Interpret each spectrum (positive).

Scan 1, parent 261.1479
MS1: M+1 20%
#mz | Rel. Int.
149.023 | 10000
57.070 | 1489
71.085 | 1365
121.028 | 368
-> Main product ions: 149.023 C8H5O3+, 71.085 C5H11+, 57.070 C4H9+. Composition C16H21O3+; not identified further. (p = 1.00). Retention 872 s. Collision energy 30.

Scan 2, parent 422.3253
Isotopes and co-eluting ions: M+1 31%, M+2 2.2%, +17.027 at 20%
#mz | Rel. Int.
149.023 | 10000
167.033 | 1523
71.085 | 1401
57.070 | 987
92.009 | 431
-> Main product ions: 167.033 C8H7O4+, 149.023 C8H5O3+, 71.085 C5H11+, 57.070 C4H9+. Ion C25H44NO4+, likely [M+NH4]+ of C25H40O4; structure open. Class: Benzene and substituted derivatives. (p = 0.94). Retention 878 s. Collision energy 30.

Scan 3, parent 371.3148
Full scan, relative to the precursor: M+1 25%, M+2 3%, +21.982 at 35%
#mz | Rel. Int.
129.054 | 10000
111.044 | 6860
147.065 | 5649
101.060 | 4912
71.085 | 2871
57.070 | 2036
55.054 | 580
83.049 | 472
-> Peaks explained: 147.065 C6H11O4+, 129.054 C6H9O3+, 111.044 C6H7O2+, 101.060 C5H9O2+, 71.085 C5H11+, 57.070 C4H9+. Neutral formula C22H42O4 ([M+H]+); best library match Di(2-ethylhexyl) adipate, SMILES C(C)C(CCCC)COC(=O)CCCCC(=O)OCC(CC)CCCC. Retention 889 s. Collision energy 30.

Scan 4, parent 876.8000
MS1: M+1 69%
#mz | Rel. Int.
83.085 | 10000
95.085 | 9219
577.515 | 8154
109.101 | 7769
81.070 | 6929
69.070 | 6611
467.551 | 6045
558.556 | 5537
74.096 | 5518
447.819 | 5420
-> Fragment formulas: 109.101 C8H13+, 95.085 C7H11+, 83.085 C6H11+. Composition C55H106NO6+; not identified further. (p = 0.96). Retention 902 s. Collision energy 30.

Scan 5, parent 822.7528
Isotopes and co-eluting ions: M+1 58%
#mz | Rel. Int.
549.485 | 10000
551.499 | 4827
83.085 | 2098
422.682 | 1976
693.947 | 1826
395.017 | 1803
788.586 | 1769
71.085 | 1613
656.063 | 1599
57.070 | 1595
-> Assigned ions: 549.485 C35H65O4+, 83.085 C6H11+, 71.085 C5H11+, 57.070 C4H9+. [M+NH4]+ of TG 48:1, C51H96O6 (rule-based lipid annotation). Retention 918 s. Collision energy 30.

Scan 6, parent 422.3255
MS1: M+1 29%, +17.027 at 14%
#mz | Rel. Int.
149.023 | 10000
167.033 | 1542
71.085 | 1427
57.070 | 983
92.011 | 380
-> Fragments: 167.033 C8H7O4+, 149.023 C8H5O3+, 71.085 C5H11+, 57.070 C4H9+. Ion C25H44NO4+, likely [M+NH4]+ of C25H40O4; structure open. Class: Benzene and substituted derivatives. (p = 0.94). Retention 929 s. Collision energy 30.

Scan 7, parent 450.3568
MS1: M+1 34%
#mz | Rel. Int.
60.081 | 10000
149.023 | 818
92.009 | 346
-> Peaks explained: 149.023 C8H5O3+, 60.081 C3H10N+. Composition C27H48NO4+; not identified further. (p = 0.97). Retention 942 s. Collision energy 30.

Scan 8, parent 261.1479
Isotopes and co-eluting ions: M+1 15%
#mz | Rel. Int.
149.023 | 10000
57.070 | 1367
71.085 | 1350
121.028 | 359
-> Fragments: 149.023 C8H5O3+, 57.070 C4H9+. Composition C16H21O3+; not identified further. Class: Benzene and substituted derivatives. (p = 1.00). Retention 942 s. Collision energy 30.

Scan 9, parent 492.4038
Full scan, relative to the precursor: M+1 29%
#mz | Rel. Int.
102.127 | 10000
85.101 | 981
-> Ion formula probably C30H54NO4+. (p = 0.81). Retention 944 s. Collision energy 30.

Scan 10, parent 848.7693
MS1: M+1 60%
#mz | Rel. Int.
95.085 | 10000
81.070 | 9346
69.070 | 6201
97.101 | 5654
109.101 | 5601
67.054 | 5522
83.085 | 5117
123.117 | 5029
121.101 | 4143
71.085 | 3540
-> Assigned ions: 97.101 C7H13+, 95.085 C7H11+, 81.070 C6H9+, 69.070 C5H9+. Ion C53H102NO6+, likely [M+NH4]+ of C53H98O6; structure open. (p = 0.94). Retention 972 s. Collision energy 30.

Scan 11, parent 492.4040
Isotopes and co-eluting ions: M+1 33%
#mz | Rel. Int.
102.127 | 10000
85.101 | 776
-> Ion formula probably C30H54NO4+. (p = 0.81). Retention 1001 s. Collision energy 30.

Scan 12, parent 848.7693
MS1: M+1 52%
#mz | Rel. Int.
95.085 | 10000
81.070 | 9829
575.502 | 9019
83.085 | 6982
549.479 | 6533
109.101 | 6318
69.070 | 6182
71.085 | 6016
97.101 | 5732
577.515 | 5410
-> Main product ions: 575.502 C37H67O4+, 109.101 C8H13+, 95.085 C7H11+, 83.085 C6H11+, 81.070 C6H9+, 69.070 C5H9+. Ion C53H102NO6+, likely [M+NH4]+ of C53H98O6; structure open. (p = 0.96). Retention 1010 s. Collision energy 30.

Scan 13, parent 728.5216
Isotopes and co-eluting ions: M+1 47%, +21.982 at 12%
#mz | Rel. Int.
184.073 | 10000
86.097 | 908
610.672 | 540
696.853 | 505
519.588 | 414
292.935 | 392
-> Peaks explained: 184.073 C5H15NO4P+, 86.097 C5H12N+. Fragments are those of a phosphatidylcholine. Mass fits PC 32:3, C40H74NO8P, as [M+H]+. Retention 1057 s. Collision energy 30.

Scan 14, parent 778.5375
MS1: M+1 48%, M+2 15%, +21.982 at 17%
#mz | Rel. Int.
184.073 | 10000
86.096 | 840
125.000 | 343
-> Level 3: PC 36:6 | C44H76NO8P | [M+H]+. Retention 1058 s. Collision energy 30.

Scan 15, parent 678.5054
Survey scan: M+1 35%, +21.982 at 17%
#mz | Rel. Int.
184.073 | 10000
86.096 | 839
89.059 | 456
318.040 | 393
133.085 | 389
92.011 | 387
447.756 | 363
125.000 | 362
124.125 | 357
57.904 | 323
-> Assigned ions: 184.073 C5H15NO4P+, 86.096 C5H12N+. Level 3: PC 28:0 | C36H72NO8P | [M+H]+. Sum composition; the individual chains are not resolved. Retention 1081 s. Collision energy 30.

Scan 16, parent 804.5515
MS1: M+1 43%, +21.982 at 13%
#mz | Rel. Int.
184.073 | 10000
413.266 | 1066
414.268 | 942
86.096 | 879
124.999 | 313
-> Fragments: 184.073 C5H15NO4P+, 86.096 C5H12N+. PC 38:7, C46H78NO8P, [M+H]+; phosphatidylcholine by its class-specific fragments. Retention 1083 s. Collision energy 30.

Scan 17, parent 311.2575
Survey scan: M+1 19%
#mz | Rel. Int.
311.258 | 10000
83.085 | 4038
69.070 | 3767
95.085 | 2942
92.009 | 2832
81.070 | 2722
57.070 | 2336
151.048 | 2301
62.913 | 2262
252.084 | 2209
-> Fragment formulas: 95.085 C7H11+, 83.085 C6H11+, 69.070 C5H9+. Composition C19H35O3+; not identified further. May be an in-source fragment. (p = 0.95). Retention 1085 s. Collision energy 30.

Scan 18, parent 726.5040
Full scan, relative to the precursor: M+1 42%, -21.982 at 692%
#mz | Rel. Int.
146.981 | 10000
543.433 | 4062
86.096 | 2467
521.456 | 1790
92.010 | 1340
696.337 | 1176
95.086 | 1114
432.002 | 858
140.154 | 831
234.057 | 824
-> Main product ions: 146.981 C2H5NaO4P+, 86.096 C5H12N+. Lipid PC 30:1 (C38H74NO8P, [M+Na]+); chains and positions are not fixed. (p = 0.95). Retention 1086 s. Collision energy 30.

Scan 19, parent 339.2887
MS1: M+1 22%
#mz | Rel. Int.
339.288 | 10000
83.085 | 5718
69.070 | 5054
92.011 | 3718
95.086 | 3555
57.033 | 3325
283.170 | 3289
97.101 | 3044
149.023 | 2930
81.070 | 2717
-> Peaks explained: 95.086 C7H11+, 83.085 C6H11+, 69.070 C5H9+. Composition C21H39O3+; not identified further. May be an in-source fragment. (p = 1.00). Retention 1086 s. Collision energy 30.

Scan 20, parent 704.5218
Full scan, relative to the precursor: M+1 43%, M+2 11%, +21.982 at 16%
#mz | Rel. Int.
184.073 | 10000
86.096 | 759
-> Fragment formulas: 184.073 C5H15NO4P+, 86.096 C5H12N+. Lipid PC 30:1 (C38H74NO8P, [M+H]+); chains and positions are not fixed. (p = 0.99). Retention 1090 s. Collision energy 30.

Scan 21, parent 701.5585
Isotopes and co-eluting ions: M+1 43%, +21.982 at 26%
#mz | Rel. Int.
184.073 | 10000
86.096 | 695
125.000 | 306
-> Fragment formulas: 184.073 C5H15NO4P+, 86.096 C5H12N+. Lipid: SM 34:2;O2 (C39H77N2O6P, [M+H]+). Retention 1093 s. Collision energy 30.

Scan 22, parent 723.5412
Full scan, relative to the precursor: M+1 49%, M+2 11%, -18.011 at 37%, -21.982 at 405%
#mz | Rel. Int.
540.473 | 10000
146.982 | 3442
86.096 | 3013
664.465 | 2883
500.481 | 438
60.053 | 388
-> Fragment formulas: 664.465 C36H68NNaO6P+, 540.473 C34H63NNaO2+, 146.982 C2H5NaO4P+, 86.096 C5H12N+. Lipid SM 34:2;O2 (C39H77N2O6P, [M+Na]+); chains and positions are not fixed. (p = 0.98). Retention 1094 s. Collision energy 30.

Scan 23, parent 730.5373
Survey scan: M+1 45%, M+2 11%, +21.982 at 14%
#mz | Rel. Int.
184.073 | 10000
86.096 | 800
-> Peaks explained: 184.073 C5H15NO4P+, 86.096 C5H12N+. Composition C40H77NO8P+; not identified further. (p = 1.00). Retention 1096 s. Collision energy 30.

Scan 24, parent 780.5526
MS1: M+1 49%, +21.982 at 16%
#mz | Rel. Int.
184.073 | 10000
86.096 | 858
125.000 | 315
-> Ion C44H79NO8P+, likely [M+H]+ of C44H78NO8P; structure open. (p = 1.00). Retention 1099 s. Collision energy 30.

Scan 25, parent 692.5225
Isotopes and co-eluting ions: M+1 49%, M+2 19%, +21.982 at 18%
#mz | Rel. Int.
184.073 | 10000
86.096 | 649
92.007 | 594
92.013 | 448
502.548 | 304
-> Main product ions: 184.073 C5H15NO4P+, 86.096 C5H12N+. PC 29:0, C37H74NO8P, [M+H]+; phosphatidylcholine by its class-specific fragments. Retention 1113 s. Collision energy 30.

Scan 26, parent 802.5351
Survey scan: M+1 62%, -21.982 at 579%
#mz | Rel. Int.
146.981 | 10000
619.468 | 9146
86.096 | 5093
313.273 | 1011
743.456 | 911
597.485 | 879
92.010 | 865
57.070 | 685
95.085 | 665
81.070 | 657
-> Fragments: 313.273 C19H37O3+, 146.981 C2H5NaO4P+, 95.085 C7H11+, 92.010 C3H3NNaO+, 86.096 C5H12N+, 57.070 C4H9+. Ion C44H78NNaO8P+, likely [M+Na]+ of C44H78NO8P; structure open. (p = 0.92). Retention 1116 s. Collision energy 30.

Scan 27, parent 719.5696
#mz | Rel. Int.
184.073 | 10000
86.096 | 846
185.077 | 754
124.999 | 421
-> Peaks explained: 184.073 C5H15NO4P+, 86.096 C5H12N+. Ion C39H80N2O7P+, likely [M+H]+ of C39H79N2O7P; structure open. (p = 0.91). Retention 1122 s. Collision energy 30.

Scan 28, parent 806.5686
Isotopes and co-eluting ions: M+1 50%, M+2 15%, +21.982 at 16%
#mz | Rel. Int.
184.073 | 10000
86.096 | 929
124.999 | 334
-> Assigned ions: 184.073 C5H15NO4P+, 86.096 C5H12N+. Lipid PC 38:6 (C46H80NO8P, [M+H]+); chains and positions are not fixed. (p = 0.98). Retention 1122 s. Collision energy 30.

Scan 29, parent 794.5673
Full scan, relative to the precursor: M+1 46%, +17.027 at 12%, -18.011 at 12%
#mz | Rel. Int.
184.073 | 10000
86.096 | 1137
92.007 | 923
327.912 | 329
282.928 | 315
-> Formula only (level 4): ion C45H81NO8P+; adduct uncertain. Retention 1137 s. Collision energy 30.

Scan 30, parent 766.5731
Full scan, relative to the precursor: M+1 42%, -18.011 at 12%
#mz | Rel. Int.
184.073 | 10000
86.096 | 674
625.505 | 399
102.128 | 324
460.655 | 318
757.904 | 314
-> Peaks explained: 184.073 C5H15NO4P+, 86.096 C5H12N+. Lipid: PC O-36:5 (C44H80NO7P, [M+H]+). Retention 1138 s. Collision energy 30.

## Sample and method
Organism or sample type: Mus musculus
Acquired on: Thermo Q Exactive Orbitrap
Genotype: Bckdha knockout
Cobalamin: 500 nM
Strain: 3T3-L1
Material: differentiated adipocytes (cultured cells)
Dose: 100 uM
Time: 96 h
Treatment: iso-FA 16:0[D7] tracer
Data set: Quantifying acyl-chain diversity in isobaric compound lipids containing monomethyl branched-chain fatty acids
